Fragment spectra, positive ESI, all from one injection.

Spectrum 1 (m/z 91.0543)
strong (>30%): 41.038 [C3H5+] 65.038 [C5H5+] 91.054 [C7H7+ (precursor)]
medium (5-30%): 63.022 [C5H3+] 65.061
weak (<5%): 41.063 65.078
-> The ion is C7H7+. (p = 0.99). Retention 26.3 min.

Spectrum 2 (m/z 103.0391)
strong (>30%): 43.018 [C2H3O+] 57.034 [C3H5O+]
medium (5-30%): 41.039 [C3H5+] 58.066 59.071 85.029 [C4H5O2+]
weak (<5%): 60.077 61.029 103.039 [C4H7O3+ (precursor)]
-> The ion is C4H7O3+. Possibly formed in the source. (p = 1.00). Retention 24.4 min.

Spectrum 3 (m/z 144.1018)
strong (>30%): 58.066 [C3H8N+] 59.074 144.102 [C7H14NO2+ (precursor)]
medium (5-30%): 57.035 [C3H5O+] 68.050 [C4H6N+] 70.067 72.068 96.024 126.092 [C7H12NO+]
weak (<5%): 58.088
-> The ion is C7H14NO2+. (p = 0.94). Retention 24.7 min.

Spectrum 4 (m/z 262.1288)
strong (>30%): 85.029 [C4H5O2+]
medium (5-30%): 60.081 [C3H10N+] 72.074 78.052 114.092 [C6H12NO+] 144.102 [C7H14NO2+] 203.056 [C8H11O6+] 214.196 262.129 [C11H20NO6+ (precursor)]
weak (<5%): 244.119 [C11H18NO5+]
-> Fragments are those of a acylcarnitine. Mass fits CAR 4:1;O2, C11H19NO6, as [M+H]+. Only the carbons, unsaturation and extra oxygens of the chain are known. Retention 30.6 min.

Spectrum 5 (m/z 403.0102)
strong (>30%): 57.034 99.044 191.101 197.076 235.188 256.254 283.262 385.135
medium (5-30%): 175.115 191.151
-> No confident match or formula. Retention 24.7 min.

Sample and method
Sample origin: Homo sapiens
Instrument: 6545 Q-TOF LC/MS
Study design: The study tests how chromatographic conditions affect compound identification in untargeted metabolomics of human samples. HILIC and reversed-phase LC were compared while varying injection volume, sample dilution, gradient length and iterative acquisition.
Run details: gradient duration: 120 min; dose: 10 uL injection
Dataset: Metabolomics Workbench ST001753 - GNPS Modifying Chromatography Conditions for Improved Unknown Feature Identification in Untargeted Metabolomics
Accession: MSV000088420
